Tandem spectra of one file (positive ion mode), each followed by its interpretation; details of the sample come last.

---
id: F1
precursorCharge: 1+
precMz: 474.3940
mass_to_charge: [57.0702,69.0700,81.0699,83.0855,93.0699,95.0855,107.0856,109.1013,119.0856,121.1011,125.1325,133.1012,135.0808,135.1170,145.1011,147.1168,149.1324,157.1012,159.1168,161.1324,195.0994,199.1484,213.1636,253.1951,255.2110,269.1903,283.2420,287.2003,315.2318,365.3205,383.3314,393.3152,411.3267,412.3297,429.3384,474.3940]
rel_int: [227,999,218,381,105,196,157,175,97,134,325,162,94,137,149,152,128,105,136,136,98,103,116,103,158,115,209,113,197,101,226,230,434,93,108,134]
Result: Ion C30H52NO3+, likely [M+NH4]+ of C30H48O3; structure open. Confidence 0.77. It comes off at 8.1 min.
Peak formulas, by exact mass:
- 474.3940 C30H52NO3+ precursor
- 411.3267 C28H43O2+ (loss of C2H9NO)
- 393.3152 C28H41O+ (loss of C2H11NO2)
- 383.3314 C27H43O+ (loss of C3H9NO2)
- 365.3205 C27H41+
- 315.2318 C21H31O2+
- 287.2003 C19H27O2+
- 283.2420 C21H31+
- 255.2110 C19H27+
- 253.1951 C19H25+
- 213.1636 C16H21+
- 199.1484 C15H19+
- 161.1324 C12H17+
- 159.1168 C12H15+
- 157.1012 C12H13+
- 149.1324 C11H17+
- 147.1168 C11H15+
- 145.1011 C11H13+
- 135.1170 C10H15+
- 135.0808 C9H11O+
- 133.1012 C10H13+
- 125.1325 C9H17+
- 121.1011 C9H13+
- 119.0856 C9H11+
- 109.1013 C8H13+
- 107.0856 C8H11+
- 95.0855 C7H11+
- 93.0699 C7H9+
- 83.0855 C6H11+
- 81.0699 C6H9+
- 69.0700 C5H9+
- 57.0702 C4H9+

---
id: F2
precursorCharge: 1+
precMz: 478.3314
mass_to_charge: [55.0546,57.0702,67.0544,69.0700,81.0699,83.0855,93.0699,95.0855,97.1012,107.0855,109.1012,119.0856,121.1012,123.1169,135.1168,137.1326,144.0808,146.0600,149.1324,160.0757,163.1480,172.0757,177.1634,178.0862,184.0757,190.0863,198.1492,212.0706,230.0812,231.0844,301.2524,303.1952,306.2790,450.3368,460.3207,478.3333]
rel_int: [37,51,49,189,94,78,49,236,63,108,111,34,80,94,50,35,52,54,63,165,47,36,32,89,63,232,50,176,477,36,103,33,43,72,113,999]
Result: Precursor ion composition C31H44NO3+; no structure assigned. It comes off at 8.6 min.
Peak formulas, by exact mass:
- 478.3333 C31H44NO3+ precursor
- 460.3207 C31H42NO2+ (loss of H2O)
- 450.3368 C30H44NO2+ (loss of CO)
- 306.2790 C20H36NO+
- 303.1952 C19H27O3+
- 301.2524 C21H33O+
- 230.0812 C13H12NO3+
- 212.0706 C13H10NO2+
- 198.1492 C11H20NO2+
- 190.0863 C11H12NO2+
- 184.0757 C12H10NO+
- 178.0862 C10H12NO2+
- 177.1634 C13H21+
- 172.0757 C11H10NO+
- 163.1480 C12H19+
- 160.0757 C10H10NO+
- 149.1324 C11H17+
- 146.0600 C9H8NO+
- 144.0808 C10H10N+
- 137.1326 C10H17+
- 135.1168 C10H15+
- 123.1169 C9H15+
- 121.1012 C9H13+
- 119.0856 C9H11+
- 109.1012 C8H13+
- 107.0855 C8H11+
- 97.1012 C7H13+
- 95.0855 C7H11+
- 93.0699 C7H9+
- 83.0855 C6H11+
- 81.0699 C6H9+
- 69.0700 C5H9+
- 67.0544 C5H7+
- 57.0702 C4H9+
- 55.0546 C4H7+

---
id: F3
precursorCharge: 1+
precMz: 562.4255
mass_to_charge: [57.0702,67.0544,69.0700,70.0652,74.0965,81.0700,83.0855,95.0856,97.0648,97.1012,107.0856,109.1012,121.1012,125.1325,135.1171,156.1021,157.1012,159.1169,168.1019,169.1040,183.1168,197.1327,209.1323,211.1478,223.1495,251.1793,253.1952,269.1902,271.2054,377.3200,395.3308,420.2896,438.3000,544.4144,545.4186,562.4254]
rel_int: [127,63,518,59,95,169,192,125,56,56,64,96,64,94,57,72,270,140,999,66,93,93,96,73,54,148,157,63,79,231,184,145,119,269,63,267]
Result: The ion is best explained as C37H56NO3+. It comes off at 9.4 min.
Peak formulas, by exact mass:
- 562.4254 C37H56NO3+ precursor
- 544.4144 C37H54NO2+ (loss of H2O)
- 438.3000 C28H40NO3+
- 420.2896 C28H38NO2+
- 395.3308 C28H43O+
- 377.3200 C28H41+
- 271.2054 C19H27O+
- 269.1902 C19H25O+
- 253.1952 C19H25+
- 251.1793 C19H23+
- 211.1478 C16H19+
- 209.1323 C16H17+
- 197.1327 C15H17+
- 183.1168 C14H15+
- 168.1019 C9H14NO2+
- 159.1169 C12H15+
- 157.1012 C12H13+
- 156.1021 C8H14NO2+
- 135.1171 C10H15+
- 125.1325 C9H17+
- 121.1012 C9H13+
- 109.1012 C8H13+
- 107.0856 C8H11+
- 97.1012 C7H13+
- 97.0648 C6H9O+
- 95.0856 C7H11+
- 83.0855 C6H11+
- 81.0700 C6H9+
- 74.0965 C4H12N+
- 70.0652 C4H8N+
- 69.0700 C5H9+
- 67.0544 C5H7+
- 57.0702 C4H9+

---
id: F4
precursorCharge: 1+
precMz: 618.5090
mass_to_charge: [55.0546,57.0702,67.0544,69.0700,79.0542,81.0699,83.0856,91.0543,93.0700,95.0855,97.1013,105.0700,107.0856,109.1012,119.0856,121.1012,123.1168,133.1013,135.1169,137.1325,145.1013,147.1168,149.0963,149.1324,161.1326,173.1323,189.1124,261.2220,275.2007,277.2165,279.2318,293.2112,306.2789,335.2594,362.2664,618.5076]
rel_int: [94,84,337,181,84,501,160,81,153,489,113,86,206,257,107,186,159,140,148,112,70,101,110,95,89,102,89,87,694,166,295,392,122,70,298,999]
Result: Best ion formula, uncertain: C38H68NO5+. This ion alone may not settle the call. Confidence 0.70. It comes off at 9.6 min.
Peak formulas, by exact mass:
- 618.5076 C38H68NO5+ precursor
- 306.2789 C20H36NO+
- 293.2112 C18H29O3+
- 279.2318 C18H31O2+
- 277.2165 C18H29O2+
- 275.2007 C18H27O2+
- 261.2220 C18H29O+
- 189.1124 C9H17O4+
- 173.1323 C13H17+
- 161.1326 C12H17+
- 149.1324 C11H17+
- 149.0963 C10H13O+
- 147.1168 C11H15+
- 145.1013 C11H13+
- 137.1325 C10H17+
- 135.1169 C10H15+
- 133.1013 C10H13+
- 123.1168 C9H15+
- 121.1012 C9H13+
- 119.0856 C9H11+
- 109.1012 C8H13+
- 107.0856 C8H11+
- 105.0700 C8H9+
- 97.1013 C7H13+
- 95.0855 C7H11+
- 93.0700 C7H9+
- 91.0543 C7H7+
- 83.0856 C6H11+
- 81.0699 C6H9+
- 79.0542 C6H7+
- 69.0700 C5H9+
- 67.0544 C5H7+
- 57.0702 C4H9+
- 55.0546 C4H7+

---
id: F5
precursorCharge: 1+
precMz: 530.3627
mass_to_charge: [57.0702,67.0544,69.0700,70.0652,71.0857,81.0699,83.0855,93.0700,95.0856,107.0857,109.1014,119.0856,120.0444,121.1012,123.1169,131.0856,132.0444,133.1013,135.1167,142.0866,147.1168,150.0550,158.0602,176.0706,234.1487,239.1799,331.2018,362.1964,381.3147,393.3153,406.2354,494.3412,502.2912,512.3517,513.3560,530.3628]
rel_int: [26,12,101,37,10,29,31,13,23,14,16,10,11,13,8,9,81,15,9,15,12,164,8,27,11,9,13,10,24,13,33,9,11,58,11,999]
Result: Formula only (level 4): ion C35H48NO3+; adduct uncertain. It comes off at 9.6 min.
Peak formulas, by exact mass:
- 530.3628 C35H48NO3+ precursor
- 512.3517 C35H46NO2+ (loss of H2O)
- 494.3412 C35H44NO+ (loss of 2 H2O)
- 393.3153 C28H41O+
- 381.3147 C27H41O+
- 239.1799 C18H23+
- 234.1487 C14H20NO2+
- 176.0706 C10H10NO2+
- 158.0602 C10H8NO+
- 150.0550 C8H8NO2+
- 147.1168 C11H15+
- 142.0866 C7H12NO2+
- 135.1167 C10H15+
- 133.1013 C10H13+
- 132.0444 C8H6NO+
- 131.0856 C10H11+
- 123.1169 C9H15+
- 121.1012 C9H13+
- 120.0444 C7H6NO+
- 119.0856 C9H11+
- 109.1014 C8H13+
- 107.0857 C8H11+
- 95.0856 C7H11+
- 93.0700 C7H9+
- 83.0855 C6H11+
- 81.0699 C6H9+
- 71.0857 C5H11+
- 70.0652 C4H8N+
- 69.0700 C5H9+
- 67.0544 C5H7+
- 57.0702 C4H9+

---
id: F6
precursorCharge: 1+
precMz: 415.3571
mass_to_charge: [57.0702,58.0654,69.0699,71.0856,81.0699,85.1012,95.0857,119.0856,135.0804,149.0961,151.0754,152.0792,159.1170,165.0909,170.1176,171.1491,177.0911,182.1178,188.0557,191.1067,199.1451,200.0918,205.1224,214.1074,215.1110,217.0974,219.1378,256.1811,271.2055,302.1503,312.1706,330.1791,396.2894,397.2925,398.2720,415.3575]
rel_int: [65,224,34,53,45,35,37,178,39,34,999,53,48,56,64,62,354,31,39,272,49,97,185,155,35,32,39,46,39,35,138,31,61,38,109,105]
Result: Composition C28H47O2+; not identified further. Confidence 0.92. It comes off at 9.7 min.
Structure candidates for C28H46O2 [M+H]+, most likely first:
- CC(=CCC1=C(C)C(=O)C=C(C)C1=O)CCCC(C)CCCC(C)CCCC(C)C, p=0.09
- CC(C)=CCCC(C)CCCC(C)CCCC1(C)CCc2cc(O)c(C)c(C)c2O1, p=0.08
- CC(=CCCC1(C)CCc2cc(O)c(C)c(C)c2O1)CCCC(C)CCCC(C)C, p=0.08
- dehydro-gamma-tocopherol, Cc1c(O)cc2c(c1C)OC(C)(CCCC(C)CCCC(C)CCCC(C)C)C=C2, p=0.08
- CC(=CCCC(C)CCCC1(C)CCc2cc(O)c(C)c(C)c2O1)CCCC(C)C, p=0.07
- something else, p=0.60
Peak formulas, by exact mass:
- 415.3575 C28H47O2+ precursor
- 205.1224 C13H17O2+
- 191.1067 C12H15O2+
- 177.0911 C11H13O2+
- 165.0909 C10H13O2+
- 159.1170 C12H15+
- 151.0754 C9H11O2+
- 119.0856 C9H11+
- 81.0699 C6H9+
- 71.0856 C5H11+
- 57.0702 C4H9+

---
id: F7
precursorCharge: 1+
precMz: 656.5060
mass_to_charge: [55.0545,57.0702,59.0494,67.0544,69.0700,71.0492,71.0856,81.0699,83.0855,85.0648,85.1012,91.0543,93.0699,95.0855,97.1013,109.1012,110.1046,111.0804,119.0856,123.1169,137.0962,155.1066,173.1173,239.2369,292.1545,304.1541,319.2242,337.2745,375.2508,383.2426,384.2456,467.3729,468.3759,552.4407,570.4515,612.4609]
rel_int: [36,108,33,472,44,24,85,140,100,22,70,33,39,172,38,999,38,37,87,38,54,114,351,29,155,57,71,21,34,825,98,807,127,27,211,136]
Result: Composition C37H70NO8+; not identified further. Class: Glycerolipids. Confidence 0.99. It comes off at 9.8 min.
Peak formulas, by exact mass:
- 612.4609 C35H64O8+•
- 570.4515 C36H60NO4+ (loss of CH10O4)
- 467.3729 C28H51O5+
- 383.2426 C21H35O6+
- 304.1541 C17H22NO4+
- 292.1545 C16H22NO4+
- 173.1173 C9H17O3+
- 155.1066 C9H15O2+
- 137.0962 C9H13O+
- 119.0856 C9H11+
- 109.1012 C8H13+
- 95.0855 C7H11+
- 85.1012 C6H13+
- 83.0855 C6H11+
- 81.0699 C6H9+
- 71.0856 C5H11+
- 69.0700 C5H9+
- 67.0544 C5H7+
- 57.0702 C4H9+

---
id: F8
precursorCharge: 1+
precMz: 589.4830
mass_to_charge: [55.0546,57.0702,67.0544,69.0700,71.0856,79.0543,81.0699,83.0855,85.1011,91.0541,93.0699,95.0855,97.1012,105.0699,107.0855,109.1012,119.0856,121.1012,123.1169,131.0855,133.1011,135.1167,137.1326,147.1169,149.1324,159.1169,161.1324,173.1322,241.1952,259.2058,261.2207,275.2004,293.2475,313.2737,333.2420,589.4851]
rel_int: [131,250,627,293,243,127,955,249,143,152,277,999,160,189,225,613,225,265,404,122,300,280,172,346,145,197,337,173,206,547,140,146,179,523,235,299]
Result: Formula only (level 4): C37H64O5, [M+H]+. It comes off at 9.9 min.
Peak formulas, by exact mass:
- 589.4851 C37H65O5+ precursor
- 333.2420 C21H33O3+
- 313.2737 C19H37O3+
- 293.2475 C19H33O2+
- 275.2004 C18H27O2+
- 261.2207 C18H29O+
- 259.2058 C18H27O+
- 241.1952 C18H25+
- 173.1322 C13H17+
- 161.1324 C12H17+
- 159.1169 C12H15+
- 149.1324 C11H17+
- 147.1169 C11H15+
- 137.1326 C10H17+
- 135.1167 C10H15+
- 133.1011 C10H13+
- 131.0855 C10H11+
- 123.1169 C9H15+
- 121.1012 C9H13+
- 119.0856 C9H11+
- 109.1012 C8H13+
- 107.0855 C8H11+
- 105.0699 C8H9+
- 97.1012 C7H13+
- 95.0855 C7H11+
- 93.0699 C7H9+
- 91.0541 C7H7+
- 85.1011 C6H13+
- 83.0855 C6H11+
- 81.0699 C6H9+
- 79.0543 C6H7+
- 71.0856 C5H11+
- 69.0700 C5H9+
- 67.0544 C5H7+
- 57.0702 C4H9+
- 55.0546 C4H7+

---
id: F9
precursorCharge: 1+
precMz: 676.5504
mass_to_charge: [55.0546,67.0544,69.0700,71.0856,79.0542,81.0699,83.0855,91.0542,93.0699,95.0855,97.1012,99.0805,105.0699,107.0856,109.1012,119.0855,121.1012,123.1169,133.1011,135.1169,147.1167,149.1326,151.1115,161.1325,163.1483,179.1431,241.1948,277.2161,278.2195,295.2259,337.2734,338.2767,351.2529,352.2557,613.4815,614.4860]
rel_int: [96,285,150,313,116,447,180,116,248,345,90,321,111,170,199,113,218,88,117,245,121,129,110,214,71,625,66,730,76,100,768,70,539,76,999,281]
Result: Precursor ion composition C41H74NO6+; no structure assigned. It comes off at 10.0 min.
Peak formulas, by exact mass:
- 613.4815 C39H65O5+ (loss of C2H9NO)
- 351.2529 C21H35O4+
- 337.2734 C21H37O3+
- 295.2259 C18H31O3+
- 277.2161 C18H29O2+
- 241.1948 C18H25+
- 179.1431 C12H19O+
- 163.1483 C12H19+
- 161.1325 C12H17+
- 151.1115 C10H15O+
- 149.1326 C11H17+
- 147.1167 C11H15+
- 135.1169 C10H15+
- 133.1011 C10H13+
- 123.1169 C9H15+
- 121.1012 C9H13+
- 119.0855 C9H11+
- 109.1012 C8H13+
- 107.0856 C8H11+
- 105.0699 C8H9+
- 99.0805 C6H11O+
- 97.1012 C7H13+
- 95.0855 C7H11+
- 93.0699 C7H9+
- 91.0542 C7H7+
- 83.0855 C6H11+
- 81.0699 C6H9+
- 79.0542 C6H7+
- 71.0856 C5H11+
- 69.0700 C5H9+
- 67.0544 C5H7+
- 55.0546 C4H7+

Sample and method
Organism or sample type: Alternaria
MS platform: Q Exactive
This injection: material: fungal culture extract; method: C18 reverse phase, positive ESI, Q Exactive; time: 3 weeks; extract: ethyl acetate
Study: Chemical and Genetic Fungal Diversity
Keywords: LCMS, ALTERNARIA
Repository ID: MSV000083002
